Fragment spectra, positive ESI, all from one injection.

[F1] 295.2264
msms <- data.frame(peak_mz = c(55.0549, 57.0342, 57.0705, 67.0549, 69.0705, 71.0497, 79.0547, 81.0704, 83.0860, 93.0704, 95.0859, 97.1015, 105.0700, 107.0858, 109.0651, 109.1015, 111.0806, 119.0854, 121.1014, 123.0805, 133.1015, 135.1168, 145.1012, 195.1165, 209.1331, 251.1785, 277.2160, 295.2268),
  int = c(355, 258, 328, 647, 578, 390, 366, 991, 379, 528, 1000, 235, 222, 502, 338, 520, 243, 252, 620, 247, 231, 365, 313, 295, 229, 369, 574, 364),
  label = c("C4H7+", "C3H5O+", "C4H9+", "C5H7+", "C5H9+", "C4H7O+", "C6H7+", "C6H9+", "C6H11+", "C7H9+", "C7H11+", "C7H13+ loss of C11H18O3", "C8H9+ loss of C10H22O3", "C8H11+ loss of C10H20O3", "C7H9O+ loss of C11H22O2", "C8H13+ loss of C10H18O3", "C7H11O+ loss of C11H20O2", "C9H11+ loss of C9H20O3", NA, "C8H11O+ loss of C10H20O2", NA, "C10H15+ loss of C8H16O3", NA, NA, NA, NA, "C18H29O2+ loss of H2O", "C18H31O3+ (precursor)"))
The ion is C18H31O3+. Elutes at 514 s.

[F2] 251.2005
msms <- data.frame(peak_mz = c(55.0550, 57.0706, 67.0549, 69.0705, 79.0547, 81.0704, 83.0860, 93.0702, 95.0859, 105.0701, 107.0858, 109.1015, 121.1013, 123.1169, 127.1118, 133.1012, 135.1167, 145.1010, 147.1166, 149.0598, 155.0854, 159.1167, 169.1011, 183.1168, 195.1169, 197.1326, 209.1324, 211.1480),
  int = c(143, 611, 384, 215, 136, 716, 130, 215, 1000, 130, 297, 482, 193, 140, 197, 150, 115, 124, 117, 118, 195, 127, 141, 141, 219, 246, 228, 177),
  label = c("C4H7+ loss of C12H20O2", "C4H9+ loss of C12H18O2", "C5H7+ loss of C11H20O2", "C5H9+ loss of C11H18O2", "C6H7+ loss of C10H20O2", "C6H9+ loss of C10H18O2", "C6H11+ loss of C10H16O2", "C7H9+ loss of C9H18O2", "C7H11+ loss of C9H16O2", "C8H9+ loss of C8H18O2", "C8H11+ loss of C8H16O2", "C8H13+ loss of C8H14O2", NA, "C9H15+ loss of C7H12O2", "C8H15O+ loss of C8H12O", NA, "C10H15+ loss of C6H12O2", NA, NA, NA, NA, NA, NA, NA, NA, NA, NA, NA))
The ion is C16H27O2+. Elutes at 526 s.

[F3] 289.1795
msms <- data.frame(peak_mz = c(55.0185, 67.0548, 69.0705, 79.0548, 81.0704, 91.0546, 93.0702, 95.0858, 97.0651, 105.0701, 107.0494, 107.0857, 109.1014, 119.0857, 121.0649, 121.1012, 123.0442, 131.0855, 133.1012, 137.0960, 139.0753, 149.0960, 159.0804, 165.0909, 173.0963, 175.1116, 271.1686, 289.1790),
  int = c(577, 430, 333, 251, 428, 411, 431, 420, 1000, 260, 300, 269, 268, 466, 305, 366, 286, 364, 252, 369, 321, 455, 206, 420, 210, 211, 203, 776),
  label = c("C3H3O+", "C5H7+", "C5H9+", "C6H7+", "C6H9+", "C7H7+ loss of C11H18O3", "C7H9+ loss of C11H16O3", "C7H11+ loss of C11H14O3", "C6H9O+ loss of C12H16O2", "C8H9+ loss of C10H16O3", "C7H7O+ loss of C11H18O2", "C8H11+ loss of C10H14O3", "C8H13+ loss of C10H12O3", "C9H11+ loss of C9H14O3", "C8H9O+ loss of C10H16O2", NA, "C7H7O2+ loss of C11H18O", NA, NA, "C9H13O+ loss of C9H12O2", "C8H11O2+ loss of C10H14O", "C10H13O+ loss of C8H12O2", "C11H11O+ loss of C7H14O2", "C10H13O2+ loss of C8H12O", "C12H13O+ loss of C6H12O2", "C12H15O+ loss of C6H10O2", NA, "C18H25O3+ (precursor)"))
The ion is C18H25O3+. Elutes at 528 s.

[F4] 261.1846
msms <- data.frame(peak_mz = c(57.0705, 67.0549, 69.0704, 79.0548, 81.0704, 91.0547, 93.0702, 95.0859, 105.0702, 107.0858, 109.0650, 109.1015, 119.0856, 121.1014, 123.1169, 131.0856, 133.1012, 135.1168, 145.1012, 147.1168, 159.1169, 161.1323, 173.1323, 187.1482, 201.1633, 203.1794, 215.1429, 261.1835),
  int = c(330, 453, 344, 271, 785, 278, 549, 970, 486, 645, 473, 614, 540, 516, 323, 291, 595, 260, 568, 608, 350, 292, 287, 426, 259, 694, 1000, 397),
  label = c("C4H9+", "C5H7+ loss of C12H18O2", "C5H9+ loss of C12H16O2", "C6H7+ loss of C11H18O2", "C6H9+ loss of C11H16O2", "C7H7+ loss of C10H18O2", "C7H9+ loss of C10H16O2", "C7H11+ loss of C10H14O2", "C8H9+ loss of C9H16O2", "C8H11+ loss of C9H14O2", "C7H9O+ loss of C10H16O", "C8H13+ loss of C9H12O2", "C9H11+ loss of C8H14O2", NA, "C9H15+ loss of C8H10O2", NA, NA, "C10H15+ loss of C7H10O2", NA, NA, NA, "C12H17+ loss of C5H8O2", "C13H17+ loss of C4H8O2", "C14H19+ loss of C3H6O2", "C15H21+ loss of C2H4O2", "C15H23+ loss of C2H2O2", "C15H19O+ loss of C2H6O", "C17H25O2+ (precursor)"))
Ion formula probably C17H25O2+. Elutes at 529 s.

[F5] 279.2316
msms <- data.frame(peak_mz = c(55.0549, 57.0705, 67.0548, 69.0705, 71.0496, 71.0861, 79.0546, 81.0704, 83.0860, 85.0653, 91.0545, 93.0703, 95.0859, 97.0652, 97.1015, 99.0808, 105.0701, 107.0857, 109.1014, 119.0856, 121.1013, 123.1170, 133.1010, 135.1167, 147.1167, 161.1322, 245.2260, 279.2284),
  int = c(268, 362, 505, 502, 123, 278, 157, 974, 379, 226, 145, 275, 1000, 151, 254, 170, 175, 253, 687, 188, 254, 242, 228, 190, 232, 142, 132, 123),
  label = c("C4H7+", "C4H9+", "C5H7+", "C5H9+", "C4H7O+", "C5H11+", "C6H7+", "C6H9+ loss of C12H22O2", "C6H11+ loss of C12H20O2", "C5H9O+ loss of C13H22O", "C7H7+ loss of C11H24O2", "C7H9+ loss of C11H22O2", "C7H11+ loss of C11H20O2", "C6H9O+ loss of C12H22O", "C7H13+ loss of C11H18O2", "C6H11O+ loss of C12H20O", "C8H9+ loss of C10H22O2", "C8H11+ loss of C10H20O2", "C8H13+ loss of C10H18O2", "C9H11+ loss of C9H20O2", NA, "C9H15+ loss of C9H16O2", NA, "C10H15+ loss of C8H16O2", NA, "C12H17+ loss of C6H14O2", NA, NA))
The ion is C18H31O2+. Likely class: Fatty Acyls. Elutes at 532 s.

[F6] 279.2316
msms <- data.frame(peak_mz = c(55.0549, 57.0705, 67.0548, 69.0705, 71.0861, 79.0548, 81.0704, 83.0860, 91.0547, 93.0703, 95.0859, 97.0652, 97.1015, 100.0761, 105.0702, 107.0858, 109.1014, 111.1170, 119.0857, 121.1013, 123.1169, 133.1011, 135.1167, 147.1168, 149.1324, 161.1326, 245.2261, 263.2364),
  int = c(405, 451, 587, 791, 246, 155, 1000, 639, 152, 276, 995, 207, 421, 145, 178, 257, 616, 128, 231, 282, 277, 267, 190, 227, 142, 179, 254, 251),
  label = c("C4H7+", "C4H9+", "C5H7+", "C5H9+", "C5H11+", "C6H7+", "C6H9+ loss of C12H22O2", "C6H11+ loss of C12H20O2", "C7H7+ loss of C11H24O2", "C7H9+ loss of C11H22O2", "C7H11+ loss of C11H20O2", "C6H9O+ loss of C12H22O", "C7H13+ loss of C11H18O2", NA, "C8H9+ loss of C10H22O2", "C8H11+ loss of C10H20O2", "C8H13+ loss of C10H18O2", "C8H15+ loss of C10H16O2", "C9H11+ loss of C9H20O2", NA, "C9H15+ loss of C9H16O2", NA, "C10H15+ loss of C8H16O2", NA, "C11H17+ loss of C7H14O2", "C12H17+ loss of C6H14O2", NA, NA))
The ion is C18H31O2+. Likely class: Fatty Acyls. Elutes at 554 s.

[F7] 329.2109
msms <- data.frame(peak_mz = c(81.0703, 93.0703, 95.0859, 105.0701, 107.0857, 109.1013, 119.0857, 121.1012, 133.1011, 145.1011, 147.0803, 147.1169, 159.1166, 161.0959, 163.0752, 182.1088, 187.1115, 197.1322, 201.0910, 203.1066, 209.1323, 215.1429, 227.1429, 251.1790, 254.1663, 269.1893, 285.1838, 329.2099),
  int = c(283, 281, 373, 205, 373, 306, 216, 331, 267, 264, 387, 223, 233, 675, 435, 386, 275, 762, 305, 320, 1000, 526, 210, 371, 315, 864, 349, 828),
  label = c("C6H9+", "C7H9+", "C7H11+", "C8H9+", "C8H11+", "C8H13+", "C9H11+", NA, NA, NA, "C10H11O+ loss of C11H18O2", NA, NA, "C11H13O+ loss of C10H16O2", "C10H11O2+ loss of C11H18O", "C14H14+•", "C13H15O+ loss of C8H14O2", "C15H17+ loss of C6H12O3", "C13H13O2+ loss of C8H16O", "C13H15O2+ loss of C8H14O", "C16H17+ loss of C5H12O3", "C15H19O+ loss of C6H10O2", "C16H19O+ loss of C5H10O2", "C19H23+ loss of C2H6O3", "C18H22O+•", NA, NA, "C21H29O3+ (precursor)"))
The ion is C21H29O3+. Elutes at 556 s.

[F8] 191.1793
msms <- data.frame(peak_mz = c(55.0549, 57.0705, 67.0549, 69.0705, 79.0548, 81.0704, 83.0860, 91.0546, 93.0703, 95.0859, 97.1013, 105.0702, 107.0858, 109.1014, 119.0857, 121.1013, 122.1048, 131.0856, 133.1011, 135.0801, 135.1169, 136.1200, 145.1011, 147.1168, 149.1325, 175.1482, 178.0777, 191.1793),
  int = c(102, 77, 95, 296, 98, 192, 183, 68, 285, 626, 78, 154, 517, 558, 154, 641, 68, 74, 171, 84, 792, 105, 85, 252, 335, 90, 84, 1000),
  label = c("C4H7+ loss of C10H16", "C4H9+ loss of C10H14", "C5H7+ loss of C9H16", "C5H9+ loss of C9H14", "C6H7+ loss of C8H16", "C6H9+ loss of C8H14", "C6H11+ loss of C8H12", "C7H7+ loss of C7H16", "C7H9+ loss of C7H14", "C7H11+ loss of C7H12", "C7H13+ loss of C7H10", "C8H9+ loss of C6H14", "C8H11+ loss of C6H12", "C8H13+ loss of C6H10", "C9H11+ loss of C5H12", NA, NA, NA, NA, NA, "C10H15+ loss of C4H8", NA, NA, NA, "C11H17+ loss of C3H6", "C13H19+ loss of CH4", NA, "C14H23+ (precursor)"))
The ion is C14H23+. Elutes at 558 s.

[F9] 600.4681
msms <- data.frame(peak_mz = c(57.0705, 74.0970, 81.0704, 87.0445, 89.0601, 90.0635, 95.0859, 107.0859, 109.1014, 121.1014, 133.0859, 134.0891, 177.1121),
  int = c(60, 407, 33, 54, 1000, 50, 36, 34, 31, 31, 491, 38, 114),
  label = c("C4H9+", NA, NA, "C4H7O2+", "C4H9O2+", NA, NA, NA, NA, NA, NA, NA, "C8H17O4+"))
The ion is C30H66NO10+. Elutes at 569 s.

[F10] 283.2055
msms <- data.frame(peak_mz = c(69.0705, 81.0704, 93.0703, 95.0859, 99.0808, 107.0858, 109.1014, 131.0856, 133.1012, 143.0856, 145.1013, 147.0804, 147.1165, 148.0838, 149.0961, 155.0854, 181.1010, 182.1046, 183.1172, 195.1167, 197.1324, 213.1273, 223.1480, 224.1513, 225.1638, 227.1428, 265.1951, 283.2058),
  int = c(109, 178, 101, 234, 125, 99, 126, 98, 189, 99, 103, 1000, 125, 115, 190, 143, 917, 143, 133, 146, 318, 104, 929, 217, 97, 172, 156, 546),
  label = c("C5H9+", "C6H9+", "C7H9+ loss of C13H18O", "C7H11+ loss of C13H16O", "C6H11O+ loss of C14H16", "C8H11+ loss of C12H16O", "C8H13+ loss of C12H14O", NA, NA, "C11H11+ loss of C9H16O", NA, "C10H11O+ loss of C10H16", NA, NA, "C10H13O+ loss of C10H14", "C12H11+ loss of C8H16O", "C14H13+ loss of C6H14O", NA, "C14H15+ loss of C6H12O", "C15H15+ loss of C5H12O", "C15H17+ loss of C5H10O", "C15H17O+ loss of C5H10", "C17H19+ loss of C3H8O", NA, "C17H21+ loss of C3H6O", "C16H19O+ loss of C4H8", "C20H25+ loss of H2O", "C20H27O+ (precursor)"))
The ion is C20H27O+. Elutes at 570 s.

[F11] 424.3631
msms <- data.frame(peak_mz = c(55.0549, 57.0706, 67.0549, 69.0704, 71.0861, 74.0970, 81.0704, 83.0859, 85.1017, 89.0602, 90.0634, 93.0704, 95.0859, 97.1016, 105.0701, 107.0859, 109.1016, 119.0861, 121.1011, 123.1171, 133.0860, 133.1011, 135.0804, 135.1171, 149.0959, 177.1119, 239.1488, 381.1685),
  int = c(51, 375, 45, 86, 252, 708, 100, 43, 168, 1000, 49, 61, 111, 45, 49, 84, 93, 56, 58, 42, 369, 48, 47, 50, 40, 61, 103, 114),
  label = c("C4H7+", "C4H9+", "C5H7+", "C5H9+", "C5H11+", NA, "C6H9+", "C6H11+", "C6H13+", NA, NA, "C7H9+", "C7H11+", "C7H13+", "C8H9+", "C8H11+", "C8H13+", "C9H11+", NA, "C9H15+", NA, NA, "C9H11O+", "C10H15+", NA, NA, "C10H23O6+ loss of C12H27N", NA))
The ion is C22H50NO6+. Likely class: Organooxygen compounds. Elutes at 582 s.

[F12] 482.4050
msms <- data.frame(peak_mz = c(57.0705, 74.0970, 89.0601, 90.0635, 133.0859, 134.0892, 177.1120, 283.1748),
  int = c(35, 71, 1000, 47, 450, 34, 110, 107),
  label = c(NA, NA, NA, NA, NA, NA, NA, "C12H27O7+ loss of C13H29N"))
Likely formula C25H52O7 ([M+NH4]+, ion C25H56NO7+). Elutes at 590 s.
Possible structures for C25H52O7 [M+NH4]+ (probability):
  CCCCCCCCCCCCCOCCOCCOCCOCCOCCOCCO 21%
  CCCCCCCCCCCC(C)OCCOCCOCCOCCOCCOCCO (in silico) 12%
  CC(C)CCCCCCCCCCOCCOCCOCCOCCOCCOCCO 3%
  not listed 64%

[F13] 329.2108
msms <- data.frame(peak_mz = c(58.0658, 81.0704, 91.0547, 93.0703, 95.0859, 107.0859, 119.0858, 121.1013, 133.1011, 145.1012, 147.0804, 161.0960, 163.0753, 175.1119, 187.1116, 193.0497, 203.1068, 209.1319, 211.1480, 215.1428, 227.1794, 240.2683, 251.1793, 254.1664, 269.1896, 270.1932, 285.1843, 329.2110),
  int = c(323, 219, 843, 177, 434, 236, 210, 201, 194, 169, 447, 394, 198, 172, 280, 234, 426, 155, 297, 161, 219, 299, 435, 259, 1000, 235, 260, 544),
  label = c(NA, "C6H9+", "C7H7+", "C7H9+", "C7H11+", "C8H11+", "C9H11+", NA, NA, NA, "C10H11O+ loss of C11H18O2", "C11H13O+ loss of C10H16O2", "C10H11O2+ loss of C11H18O", "C12H15O+ loss of C9H14O2", "C13H15O+ loss of C8H14O2", NA, "C13H15O2+ loss of C8H14O", "C16H17+ loss of C5H12O3", "C16H19+ loss of C5H10O3", "C15H19O+ loss of C6H10O2", "C17H23+ loss of C4H6O3", NA, "C19H23+ loss of C2H6O3", "C18H22O+•", "C19H25O+ loss of C2H4O2", NA, NA, "C21H29O3+ (precursor)"))
The ion is C21H29O3+. Elutes at 592 s.

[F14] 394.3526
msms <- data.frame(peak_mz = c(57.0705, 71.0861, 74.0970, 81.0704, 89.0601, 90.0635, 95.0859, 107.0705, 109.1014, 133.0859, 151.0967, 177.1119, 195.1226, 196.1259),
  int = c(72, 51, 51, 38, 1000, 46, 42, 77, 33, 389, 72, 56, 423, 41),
  label = c("C4H9+", "C5H11+", NA, NA, NA, NA, "C7H11+", "C4H11O3+", NA, NA, "C6H15O4+", NA, "C8H19O5+ loss of C13H29N", NA))
Likely formula C21H44O5 ([M+NH4]+, ion C21H48NO5+). Elutes at 594 s.
Possible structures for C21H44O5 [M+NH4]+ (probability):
  2-[2-[2-(2-tridecoxyethoxy)ethoxy]ethoxy]ethanol, CCCCCCCCCCCCCOCCOCCOCCOCCO 13%
  2-[2-[2-(2-tridecan-7-yloxyethoxy)ethoxy]ethoxy]ethanol, CCCCCCC(CCCCCC)OCCOCCOCCOCCO 6%
  CCCCCCCCCCCC(C)OCCOCCOCCOCCO (in silico) 4%
  not listed 77%

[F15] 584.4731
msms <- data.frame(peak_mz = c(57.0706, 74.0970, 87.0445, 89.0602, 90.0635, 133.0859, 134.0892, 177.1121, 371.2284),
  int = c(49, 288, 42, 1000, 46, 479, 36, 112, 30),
  label = c("C4H9+", NA, "C4H7O2+", "C4H9O2+", NA, NA, NA, "C8H17O4+", NA))
The ion is C30H66NO9+. Elutes at 603 s.

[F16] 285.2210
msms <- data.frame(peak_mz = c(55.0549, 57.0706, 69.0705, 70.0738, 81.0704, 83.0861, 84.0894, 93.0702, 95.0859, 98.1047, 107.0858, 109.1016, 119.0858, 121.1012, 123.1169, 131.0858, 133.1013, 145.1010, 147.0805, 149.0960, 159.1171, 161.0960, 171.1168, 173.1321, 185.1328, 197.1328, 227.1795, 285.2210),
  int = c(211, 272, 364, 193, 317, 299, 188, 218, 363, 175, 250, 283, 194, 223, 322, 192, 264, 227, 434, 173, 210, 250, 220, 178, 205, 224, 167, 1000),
  label = c("C4H7+", "C4H9+", "C5H9+", NA, "C6H9+", "C6H11+", NA, "C7H9+ loss of C13H20O", "C7H11+ loss of C13H18O", NA, "C8H11+ loss of C12H18O", "C8H13+ loss of C12H16O", "C9H11+ loss of C11H18O", NA, "C9H15+ loss of C11H14O", NA, NA, NA, "C10H11O+ loss of C10H18", "C10H13O+ loss of C10H16", NA, "C11H13O+ loss of C9H16", "C13H15+ loss of C7H14O", "C13H17+ loss of C7H12O", "C14H17+ loss of C6H12O", "C15H17+ loss of C5H12O", "C17H23+ loss of C3H6O", "C20H29O+ (precursor)"))
The ion is C20H29O+. Elutes at 610 s.

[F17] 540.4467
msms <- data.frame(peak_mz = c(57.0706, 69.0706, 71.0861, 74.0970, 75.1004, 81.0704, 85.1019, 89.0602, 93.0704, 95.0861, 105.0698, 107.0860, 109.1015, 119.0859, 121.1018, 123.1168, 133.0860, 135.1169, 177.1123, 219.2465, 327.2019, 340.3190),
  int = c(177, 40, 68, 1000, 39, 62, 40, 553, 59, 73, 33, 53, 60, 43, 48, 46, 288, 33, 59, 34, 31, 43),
  label = c("C4H9+", "C5H9+", "C5H11+", NA, NA, "C6H9+", "C6H13+", NA, "C7H9+", "C7H11+", NA, "C8H11+", "C8H13+", "C9H11+", NA, "C9H15+", NA, NA, NA, NA, NA, NA))
The ion is C28H62NO8+. Likely class: Organooxygen compounds. Elutes at 611 s.

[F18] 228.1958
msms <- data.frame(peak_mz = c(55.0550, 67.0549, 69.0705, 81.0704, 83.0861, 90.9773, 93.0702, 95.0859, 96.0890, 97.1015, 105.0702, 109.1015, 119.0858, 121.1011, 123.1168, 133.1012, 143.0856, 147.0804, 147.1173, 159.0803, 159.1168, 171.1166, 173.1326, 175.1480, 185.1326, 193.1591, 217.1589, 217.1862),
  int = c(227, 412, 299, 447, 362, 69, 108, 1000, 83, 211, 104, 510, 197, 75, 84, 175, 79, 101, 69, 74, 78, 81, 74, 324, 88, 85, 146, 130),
  label = c("C4H7+ loss of C9H19NO2", "C5H7+ loss of C8H19NO2", "C5H9+ loss of C8H17NO2", "C6H9+ loss of C7H17NO2", "C6H11+ loss of C7H15NO2", NA, "C7H9+ loss of C6H17NO2", "C7H11+ loss of C6H15NO2", NA, "C7H13+ loss of C6H13NO2", "C8H9+ loss of C5H17NO2", "C8H13+ loss of C5H13NO2", "C9H11+ loss of C4H15NO2", NA, "C9H15+ loss of C4H11NO2", NA, NA, NA, NA, NA, NA, NA, NA, "C13H19+ loss of 2 H2O + NH3", NA, "C13H21O+ loss of H2O + NH3", NA, NA))
The ion is C13H26NO2+. Elutes at 625 s.

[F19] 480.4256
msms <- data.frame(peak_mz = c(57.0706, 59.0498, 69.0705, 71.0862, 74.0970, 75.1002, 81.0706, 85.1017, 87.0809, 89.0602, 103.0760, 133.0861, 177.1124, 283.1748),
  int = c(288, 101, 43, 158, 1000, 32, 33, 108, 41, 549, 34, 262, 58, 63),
  label = c("C4H9+", "C3H7O+", "C5H9+", "C5H11+", NA, NA, NA, "C6H13+", "C5H11O+", NA, NA, NA, NA, NA))
The ion is C26H58NO6+. Elutes at 631 s.

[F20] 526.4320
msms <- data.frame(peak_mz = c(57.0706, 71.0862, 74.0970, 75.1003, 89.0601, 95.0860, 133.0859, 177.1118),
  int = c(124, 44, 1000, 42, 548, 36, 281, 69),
  label = c("C4H9+", "C5H11+", NA, NA, NA, NA, NA, NA))
The ion is C27H60NO8+. Elutes at 633 s.

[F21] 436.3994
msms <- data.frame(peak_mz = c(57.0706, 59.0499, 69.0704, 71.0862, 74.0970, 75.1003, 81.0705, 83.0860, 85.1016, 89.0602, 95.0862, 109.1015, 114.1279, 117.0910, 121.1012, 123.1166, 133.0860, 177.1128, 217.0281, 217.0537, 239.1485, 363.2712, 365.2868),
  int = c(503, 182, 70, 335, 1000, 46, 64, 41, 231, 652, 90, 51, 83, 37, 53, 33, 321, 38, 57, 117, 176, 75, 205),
  label = c("C4H9+", "C3H7O+", "C5H9+", "C5H11+", NA, NA, "C6H9+", "C6H11+", "C6H13+", NA, "C7H11+", "C8H13+", NA, NA, NA, NA, NA, NA, NA, NA, NA, NA, NA))
The ion is C24H54NO5+. Elutes at 635 s.

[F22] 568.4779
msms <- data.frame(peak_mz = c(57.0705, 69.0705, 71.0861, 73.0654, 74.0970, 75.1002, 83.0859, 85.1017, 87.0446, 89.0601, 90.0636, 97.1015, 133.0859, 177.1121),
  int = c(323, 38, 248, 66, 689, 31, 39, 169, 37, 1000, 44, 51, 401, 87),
  label = c("C4H9+", NA, "C5H11+", "C4H9O+", NA, NA, NA, "C6H13+", NA, NA, NA, "C7H13+", NA, NA))
The ion is C30H66NO8+. Elutes at 635 s.

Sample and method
Source given for the study: environmental samples
Instrument: Q Exactive HF
Preparation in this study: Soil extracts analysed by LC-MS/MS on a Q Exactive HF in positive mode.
Setting: forest
Method: positive mode LC-MS/MS, Q Exactive HF
Material: forest soil
Data set: Tuebingen Forest Soil Meta-Metabolome
